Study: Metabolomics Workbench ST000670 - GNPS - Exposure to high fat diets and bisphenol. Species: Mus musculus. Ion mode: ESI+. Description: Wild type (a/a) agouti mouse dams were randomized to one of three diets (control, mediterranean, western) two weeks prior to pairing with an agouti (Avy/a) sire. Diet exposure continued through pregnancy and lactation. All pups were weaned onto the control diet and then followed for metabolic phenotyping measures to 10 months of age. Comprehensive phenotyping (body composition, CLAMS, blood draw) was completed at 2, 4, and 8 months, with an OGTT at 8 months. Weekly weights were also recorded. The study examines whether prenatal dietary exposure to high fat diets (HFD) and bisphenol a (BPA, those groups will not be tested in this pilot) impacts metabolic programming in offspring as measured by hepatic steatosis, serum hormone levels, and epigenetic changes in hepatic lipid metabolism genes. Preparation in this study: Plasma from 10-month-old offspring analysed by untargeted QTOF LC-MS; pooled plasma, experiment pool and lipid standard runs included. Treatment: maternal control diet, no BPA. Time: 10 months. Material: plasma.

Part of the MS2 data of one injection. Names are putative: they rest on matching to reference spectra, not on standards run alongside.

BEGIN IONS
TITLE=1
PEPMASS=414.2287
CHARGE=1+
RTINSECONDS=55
119.0853 999 C9H11+
397.2007 863 C24H29O5+ loss of NH3
414.2313 462 C24H32NO5+ (precursor)
263.1275 249 C15H19O4+
135.0797 237 C9H11O+
133.0643 81 C9H9O+
247.1331 49 C15H19O3+
369.1809 47
313.1213 45
129.0538 38
159.1163 35
217.1223 34
107.0852 32
207.1007 32
END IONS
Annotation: The ion is C24H32NO5+.

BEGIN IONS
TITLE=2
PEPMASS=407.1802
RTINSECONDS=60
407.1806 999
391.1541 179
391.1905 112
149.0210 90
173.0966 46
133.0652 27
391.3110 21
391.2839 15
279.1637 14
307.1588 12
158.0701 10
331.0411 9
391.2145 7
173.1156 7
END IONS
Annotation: Unassigned.

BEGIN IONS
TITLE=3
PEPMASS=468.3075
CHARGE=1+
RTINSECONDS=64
468.3081 999 C22H47NO7P+ (precursor)
184.0729 319 C5H15NO4P+
437.1924 186
450.2992 66 C22H45NO6P+ loss of H2O
104.1072 51 C5H14NO+
125.0000 20 C2H6O4P+
285.2405 15 C17H33O3+
86.0975 13
END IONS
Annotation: Lipid: LPC 14:0 (C22H46NO7P, [M+H]+).

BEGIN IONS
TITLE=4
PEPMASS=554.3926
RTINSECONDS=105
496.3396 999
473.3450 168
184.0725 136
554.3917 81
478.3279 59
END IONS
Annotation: No confident match or formula.

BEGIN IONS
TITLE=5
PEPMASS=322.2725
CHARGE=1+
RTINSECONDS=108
322.2740 999 C20H36NO2+ (precursor)
305.2473 173 C20H33O2+ loss of NH3
119.0886 49
133.1016 46 C10H13+
239.0936 31
157.1003 25 C12H13+
123.1145 22
159.1136 13
121.0599 11
97.0679 10
93.0813 10
END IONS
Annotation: The ion is C20H36NO2+.

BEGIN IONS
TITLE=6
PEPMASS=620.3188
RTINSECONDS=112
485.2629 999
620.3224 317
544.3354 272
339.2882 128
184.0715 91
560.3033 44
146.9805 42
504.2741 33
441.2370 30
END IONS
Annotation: Not annotated.

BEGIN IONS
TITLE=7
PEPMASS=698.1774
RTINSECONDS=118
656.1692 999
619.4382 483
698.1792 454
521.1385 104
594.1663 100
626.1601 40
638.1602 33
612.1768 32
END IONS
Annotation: No annotation.

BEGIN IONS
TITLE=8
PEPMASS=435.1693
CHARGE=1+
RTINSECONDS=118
435.1681 999 C19H33O7P2+ (precursor)
229.0017 767 C5H11O6P2+
183.0413 276
165.0300 220 C5H10O4P+
379.1045 133 C15H25O7P2+ loss of C4H8
147.0191 99 C5H8O3P+
117.0099 82
159.0183 32
82.9890 23
END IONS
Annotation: Likely formula C19H32O7P2 ([M+H]+, ion C19H33O7P2+). Likely class: Benzene and substituted derivatives.
Chance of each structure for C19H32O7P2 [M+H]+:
- 0.20 CC(C)(C)c1ccc(OP2OCC(CO)(COP(O)O)CO2)c(C(C)(C)C)c1 (in silico)
- 0.80 other

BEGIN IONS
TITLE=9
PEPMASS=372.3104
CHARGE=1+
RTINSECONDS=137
263.2365 999 C18H31O+
337.2733 780 C21H37O3+ loss of H2O + NH3
245.2252 575 C18H29+
355.2835 490 C21H39O4+ loss of NH3
372.3099 251 C21H42NO4+ (precursor)
151.0961 109 C6H15O4+
95.0844 91 C7H11+
81.0701 85 C6H9+
161.1308 82
175.1471 80 C13H19+
333.2993 79 C19H41O4+ loss of C2HN
133.0997 77 C10H13+
67.0545 73 C5H7+
121.1002 72 C9H13+
END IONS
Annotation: The ion is C21H42NO4+. Likely class: Fatty Acyls.

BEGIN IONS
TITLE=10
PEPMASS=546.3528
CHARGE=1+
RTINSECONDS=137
546.3519 999 C26H54NNaO7P+ (precursor)
487.2798 454 C23H45NaO7P+ loss of C3H9N
341.3054 137 C21H41O3+
146.9809 97 C2H5NaO4P+
526.3756 42
184.0724 14
END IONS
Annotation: Tentative: LPC 18:0 (C26H54NO7P, [M+Na]+). Class: lysophosphatidylcholine.

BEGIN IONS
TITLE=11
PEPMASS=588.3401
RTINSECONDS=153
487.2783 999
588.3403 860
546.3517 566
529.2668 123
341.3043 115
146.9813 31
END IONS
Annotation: Not annotated.

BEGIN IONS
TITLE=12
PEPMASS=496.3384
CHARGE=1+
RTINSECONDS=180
379.2816 999 C23H39O4+
496.3374 709 C24H51NO7P+ (precursor)
184.0726 166 C5H15NO4P+
478.3268 67 C24H49NO6P+ loss of H2O
357.2990 61 C21H41O4+
355.3203 57 C22H43O3+
265.2547 57
339.2888 50 C21H39O3+
283.1727 33
479.3984 31
END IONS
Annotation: The ion is C24H51NO7P+. Likely class: Glycerophospholipids.

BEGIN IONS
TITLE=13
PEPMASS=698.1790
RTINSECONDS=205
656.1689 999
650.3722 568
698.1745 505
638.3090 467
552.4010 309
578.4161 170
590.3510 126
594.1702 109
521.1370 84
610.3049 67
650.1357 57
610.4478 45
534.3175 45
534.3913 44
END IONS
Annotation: Not annotated.

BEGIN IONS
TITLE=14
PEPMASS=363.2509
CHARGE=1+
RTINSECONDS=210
363.2493 999 C20H36NaO4+ (precursor)
251.1245 110 C12H20NaO4+
346.0146 26
345.3235 25
149.0212 20 C6H6NaO3+
138.9997 19 C4H4NaO4+
328.2954 18
278.9982 17
277.0426 14
280.2034 13 C17H28O3+•
345.2435 12
319.0976 12
293.0226 11
280.9543 11
END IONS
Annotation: Likely formula C20H36O4 ([M+Na]+, ion C20H36NaO4+). Likely class: Fatty Acyls. This ion alone may not settle the call.

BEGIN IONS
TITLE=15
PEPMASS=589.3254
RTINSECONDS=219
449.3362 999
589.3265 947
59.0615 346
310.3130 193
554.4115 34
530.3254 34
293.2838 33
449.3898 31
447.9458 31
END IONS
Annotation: Unassigned.

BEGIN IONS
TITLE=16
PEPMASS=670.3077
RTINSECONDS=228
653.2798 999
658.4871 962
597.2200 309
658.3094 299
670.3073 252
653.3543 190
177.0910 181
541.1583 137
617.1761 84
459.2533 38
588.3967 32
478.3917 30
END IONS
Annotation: Unknown.

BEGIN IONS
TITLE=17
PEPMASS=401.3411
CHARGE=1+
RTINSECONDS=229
401.3401 999 C27H45O2+ (precursor)
383.3293 172 C27H43O+ loss of H2O
395.3424 120
177.1261 39 C12H17O+
395.3872 38
175.1091 26
365.3211 23 C27H41+ loss of 2 H2O
395.2897 20
287.2702 18
341.2820 17 C24H37O+ loss of C3H8O
173.1276 16
207.2059 14
253.1973 13
149.0969 13
END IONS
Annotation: The ion is C27H45O2+. Likely class: Steroids and steroid derivatives.
Chance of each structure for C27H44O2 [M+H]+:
- 0.20 alfacalcidol, C=C1C(=CC=C2CCCC3(C)C2CCC3C(C)CCCC(C)C)CC(O)CC1O
- 0.13 7-Dehydrocholesterol 5,6-oxide, CC(C)CCCC(C)C1CCC2C3=CC4OC45CC(O)CCC5(C)C3CCC21C
- 0.10 7alpha-Hydroxy-4-cholesten-3-one, CC(C)CCCC(C)C1CCC2C3C(O)C=C4CC(=O)CCC4(C)C3CCC12C
- 0.03 CC(C)CCCC(C)C1CCC2C3C4CC(=O)CC5CC5C(C)(O4)C3CCC12C
- 0.54 other

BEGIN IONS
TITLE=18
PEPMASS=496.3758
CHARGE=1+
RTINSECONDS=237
496.3734 999 C25H55NO6P+ (precursor)
184.0723 401 C5H15NO4P+
360.3246 301 C24H42NO+
414.2712 256
453.3300 204 C23H50O6P+ loss of C2H5N
478.3283 170
478.3651 161 C25H53NO5P+ loss of H2O
478.3973 107
283.1734 107
461.3592 61
133.0838 51
479.3927 48
343.1566 43
104.1071 40 C5H14NO+
END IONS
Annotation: The ion is C25H55NO6P+.

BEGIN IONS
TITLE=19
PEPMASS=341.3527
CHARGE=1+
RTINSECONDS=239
341.3519 999 C21H45N2O+ (precursor)
130.1584 303 C8H20N+
57.0707 26 C4H9+
156.1374 25 C9H18NO+
152.0629 16
296.3012 15
265.0684 14
247.0545 13
165.0697 13
251.0408 12
240.1310 9
END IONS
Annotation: Likely formula C21H44N2O ([M+H]+, ion C21H45N2O+). Likely class: Organic carbonic acids and derivatives.
Chance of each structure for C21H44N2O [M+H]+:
- 0.46 1,1-dibutyl-3-dodecylurea, CCCCCCCCCCCCNC(=O)N(CCCC)CCCC
- 0.54 other

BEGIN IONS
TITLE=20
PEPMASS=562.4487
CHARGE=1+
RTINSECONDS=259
562.4446 999 C31H64NO5S+ (precursor)
352.2513 310 C17H38NO4S+
544.4394 258 C31H62NO4S+ loss of H2O
334.2421 240 C17H36NO3S+
338.2389 161
320.2280 130
521.1383 69
338.2617 40
465.3742 37 C29H53O2S+ loss of C2H11NO3
369.3463 35
482.4112 30
88.1119 25 C5H14N+
481.0643 23
443.3286 22
END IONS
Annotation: Likely formula C31H63NO5S ([M+H]+, ion C31H64NO5S+). Likely class: Fatty Acyls.
Chance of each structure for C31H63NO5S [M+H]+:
- 0.25 3-hydroxy-2-(tetradecanoylamino)heptadecane-1-sulfonic acid, CCCCCCCCCCCCCCC(O)C(CS(=O)(=O)O)NC(=O)CCCCCCCCCCCCC
- 0.16 3-hydroxy-2-(pentadecanoylamino)hexadecane-1-sulfonic acid, CCCCCCCCCCCCCCC(=O)NC(CS(=O)(=O)O)C(O)CCCCCCCCCCCCC
- 0.59 other

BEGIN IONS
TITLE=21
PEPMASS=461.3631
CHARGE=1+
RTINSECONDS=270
443.3517 999 C29H47O3+ loss of H2O
350.3409 798
461.3602 794 C29H49O4+ (precursor)
195.0634 306 C10H11O4+
149.0579 225
425.3396 183 C29H45O2+ loss of 2 H2O
177.0540 164 C10H9O3+
179.0700 154 C10H11O3+
217.1225 84 C14H17O2+
191.1039 48
360.3316 46
219.1020 44 C13H15O3+
416.2110 41
350.2056 40
END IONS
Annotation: The ion is C29H49O4+.
Chance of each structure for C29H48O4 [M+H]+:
- 0.26 Cc1c(C)c2c(c(C(=O)O)c1O)CCC(C)(CCCC(C)CCCC(C)CCCC(C)C)O2
- 0.23 Cc1c(O)c(C)c(C(=O)O)c2c1CCC(C)(CCCC(C)CCCC(C)CCCC(C)C)O2
- 0.05 Cc1c(O)c(C(=O)O)c(C)c2c1CCC(C)(CCCC(C)CCCC(C)CCCC(C)C)O2 (in silico)
- 0.04 CCCCCCCCCCCCCCCCC1(C)CCc2c(c(C)c(C)c(O)c2C(=O)O)O1
- 0.42 other

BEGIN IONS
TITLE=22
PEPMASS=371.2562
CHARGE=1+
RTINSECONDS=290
371.2569 999 C24H35O3+ (precursor)
353.2460 749 C24H33O2+ loss of H2O
253.1936 166 C19H25+
254.2011 135 C19H26+•
159.1160 119 C12H15+
271.2035 103 C19H27O+
307.2416 97 C23H31+ loss of CH2O2 + H2O
147.1151 93
335.2369 93 C24H31O+ loss of 2 H2O
325.2495 81 C23H33O+ loss of CH2O2
145.0995 69
131.0836 63
157.0993 50
239.1775 49 C18H23+
END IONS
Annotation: The ion is C24H35O3+. Likely class: Steroids and steroid derivatives.

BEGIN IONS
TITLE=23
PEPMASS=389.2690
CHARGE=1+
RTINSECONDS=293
389.2659 999 C24H37O4+ (precursor)
371.2561 733 C24H35O3+ loss of H2O
353.2457 577 C24H33O2+ loss of 2 H2O
253.1933 162 C19H25+
159.1152 109
335.2354 88 C24H31O+ loss of 3 H2O
307.2404 71 C23H31+ loss of CH6O4
271.2033 62 C19H27O+
254.2020 60
147.1153 55
372.3163 52
199.1456 47
325.2510 45 C23H33O+ loss of CH2O2 + H2O
133.0999 40 C10H13+
END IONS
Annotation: The ion is C24H37O4+. Likely class: Steroids and steroid derivatives.

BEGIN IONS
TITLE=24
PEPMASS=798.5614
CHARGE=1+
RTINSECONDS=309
798.5639 999 C44H81NO9P+ (precursor)
184.0726 428 C5H15NO4P+
675.5427 425
780.5508 292 C44H79NO8P+ loss of H2O
391.2835 217 C24H39O4+
149.0220 48 C8H5O3+
616.1772 27
279.1584 21 C16H23O4+
167.0326 15
615.4375 15
496.3354 14
739.4333 14
END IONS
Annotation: Likely formula C44H80NO9P ([M+H]+, ion C44H81NO9P+). Likely class: Glycerophospholipids.

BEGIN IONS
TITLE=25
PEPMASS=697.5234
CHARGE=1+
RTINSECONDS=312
697.5255 999 C37H75N2NaO6P+ (precursor)
608.4642 525
638.4511 207 C34H66NNaO6P+ loss of C3H9N
514.4586 125
184.0719 77
590.4516 55
END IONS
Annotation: Likely formula C37H75N2O6P ([M+Na]+, ion C37H75N2NaO6P+). Likely class: Sphingolipids.

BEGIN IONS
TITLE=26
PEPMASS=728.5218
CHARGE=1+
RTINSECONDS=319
728.5220 999 C40H75NO8P+ (precursor)
616.1742 634
184.0726 605 C5H15NO4P+
675.5427 557
557.1607 71
676.2325 51
617.1697 35
675.4484 30
615.1947 27
675.2351 24
512.4719 22
END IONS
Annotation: phosphatidylcholine; PC 32:3; C40H74NO8P; [M+H]+.

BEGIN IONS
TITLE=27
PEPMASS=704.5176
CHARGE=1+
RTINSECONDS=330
704.5223 999 C38H75NO8P+ (precursor)
184.0727 592 C5H15NO4P+
689.5579 451
END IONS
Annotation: Lipid PC 30:1 (C38H74NO8P, [M+H]+); chains and positions are not fixed.

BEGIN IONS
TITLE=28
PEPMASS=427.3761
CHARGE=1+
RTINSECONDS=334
203.1271 999 C10H19O4+
392.2188 224
139.1123 223 C9H15O+
165.0882 218
101.0611 152
185.1152 103
149.0925 92
60.0910 88
71.0852 32
END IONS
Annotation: The ion is C26H51O4+. Likely class: Fatty Acyls.
Chance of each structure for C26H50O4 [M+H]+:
- 0.30 Dioctyl sebacate, CCCCCCCCOC(=O)CCCCCCCCC(=O)OCCCCCCCC
- 0.10 bis (2ethylhexyl) sebacate, CCCCC(CC)COC(=O)CCCCCCCCC(=O)OCC(CC)CCCC
- 0.60 other

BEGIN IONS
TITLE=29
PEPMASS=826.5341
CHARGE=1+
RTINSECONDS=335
826.5330 999 C46H78NNaO8P+ (precursor)
767.4584 117 C43H69NaO8P+ loss of C3H9N
643.4662 107
754.5316 103
808.5789 60
812.5865 28
800.5164 27
184.0726 20
621.4876 9
812.5294 7
601.5192 7
823.8856 6
800.5697 6
617.4494 5
END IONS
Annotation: Likely formula C46H78NO8P ([M+Na]+, ion C46H78NNaO8P+).

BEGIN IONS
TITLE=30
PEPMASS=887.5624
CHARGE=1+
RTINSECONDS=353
627.5323 999 C41H71O4+
852.5482 243 C47H81O11P+•
887.5579 167 C47H84O13P+ (precursor)
341.3033 90 C21H41O3+
669.4816 49
793.4760 46
END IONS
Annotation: Likely formula C47H83O13P ([M+H]+, ion C47H84O13P+). Likely class: Glycerophospholipids.
